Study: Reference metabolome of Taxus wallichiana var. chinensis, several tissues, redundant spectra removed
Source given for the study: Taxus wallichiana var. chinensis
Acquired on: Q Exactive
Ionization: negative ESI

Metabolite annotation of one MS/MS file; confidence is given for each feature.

{"SpectrumId": 1, "ParentMz": 377.1605, "Charge": "1-", "Energy": 27.5, "x": [181.051, 229.087, 259.172, 287.165, 300.137, 305.175, 315.161, 333.171, 349.165, 377.161], "abundance": [1190, 250, 230, 580, 490, 1000, 4690, 270, 240, 10000], "ann": ["C9H9O4- (loss of C11H16O3)", "C14H13O3- (loss of C6H12O4)", "", "C18H23O3- (loss of C2H2O4)", "C18H20O4-•", "", "C19H23O4- (loss of CH2O3)", "C19H25O5- (loss of CO2)", "C19H25O6- (loss of CO)", "C20H25O7- precursor"]}
Interpretation: C20H25O7-; most likely C20H26O7 as [M-H]-. No structure assigned.

{"SpectrumId": 2, "ParentMz": 377.1608, "Charge": "1-", "Energy": 27.5, "x": [150.032, 165.056, 201.165, 225.128, 241.159, 245.154, 285.149, 315.161, 333.171, 377.160], "abundance": [980, 720, 920, 2080, 3291, 1240, 3010, 2959, 890, 10000], "ann": ["C8H6O3-•", "C9H9O3-", "C15H21- (loss of C5H4O7)", "C16H17O- (loss of C4H8O6)", "C17H21O- (loss of C3H4O6)", "C16H21O2- (loss of C4H4O5)", "C18H21O3- (loss of C2H4O4)", "C19H23O4- (loss of CH2O3)", "C19H25O5- (loss of CO2)", "C20H25O7- precursor"]}
Interpretation: C20H25O7-; most likely C20H26O7 as [M-H]-. No structure assigned.
Possible structures for C20H26O7 [M-H]- (probability): CC1CC2OC3(C)C(O)CCC45OC(C6=CC(=O)OC6O)(CC14C)OCC235: 0.15; CC1C(O)CC23COC(=O)C2=CC(O)CC3C1(C)CCC1=CC(O)OC1=O (in silico): 0.05; CC1CCC23COC(=O)C2=CC(O)CC3C1(C)CC(O)C1=CC(=O)OC1O (in silico): 0.04; not listed: 0.76

{"SpectrumId": 3, "ParentMz": 377.1609, "Charge": "1-", "Energy": 27.5, "x": [59.014, 231.103, 245.119, 289.183, 291.161, 301.181, 317.176, 345.170, 347.150, 377.160], "abundance": [1660, 440, 160, 170, 310, 170, 660, 1370, 7749, 10000], "ann": ["C2H3O2-", "C14H15O3- (loss of C6H10O4)", "", "", "C17H23O4- (loss of C3H2O3)", "", "", "", "C19H23O6- (loss of CH2O)", "C20H25O7- precursor"]}
Interpretation: C20H25O7-; most likely C20H26O7 as [M-H]-. No structure assigned.
Possible structures for C20H26O7 [M-H]- (probability): Chaparrinone, CC1=CC(=O)C(O)C2(C)C1CC1OC(=O)CC3C(C)C(O)C4(O)OCC13C42: 0.10; Samaderine Y, CC1=CC(=O)C(O)C2(C)C1CC1OC(=O)CC3C4(C)OCC13C2C(O)C4O: 0.06; CC1CC(O)C23COC(O)(CCC2C12CC(c1ccoc1)OC2=O)C3CO: 0.05; not listed: 0.79

{"SpectrumId": 4, "ParentMz": 377.1972, "Charge": "1-", "Energy": 27.5, "x": [59.014, 231.102, 245.118, 259.134, 260.142, 290.152, 303.123, 318.184, 333.208, 377.197], "abundance": [1331, 4490, 1050, 2030, 1450, 2480, 740, 2340, 1080, 10000], "ann": ["C2H3O2-", "C14H15O3- (loss of C7H14O3)", "C15H17O3- (loss of C6H12O3)", "C16H19O3- (loss of C5H10O3)", "C16H20O3-•", "C17H22O4-•", "", "C19H26O4-•", "C20H29O4- (loss of CO2)", "C21H29O6- precursor"]}
Interpretation: C21H29O6-; most likely C21H30O6 as [M-H]-. No structure assigned.

{"SpectrumId": 5, "ParentMz": 377.2333, "Charge": "1-", "Energy": 27.5, "x": [57.034, 83.014, 125.024, 167.034, 251.201, 293.088, 361.152, 377.233], "abundance": [320, 590, 10000, 250, 740, 470, 550, 1810], "ann": ["", "C4H3O2-", "C6H5O3-", "", "C16H27O2- (loss of C6H6O3)", "", "", "C22H33O5- precursor"]}
Interpretation: C22H33O5-; most likely C22H34O5 as [M-H]-. No structure assigned.
Possible structures for C22H34O5 [M-H]- (probability): 2,5,7-trihydroxy-2-tridecyl-3H-chromen-4-one, CCCCCCCCCCCCCC1(O)CC(=O)c2c(O)cc(O)cc2O1: 0.50; not listed: 0.50
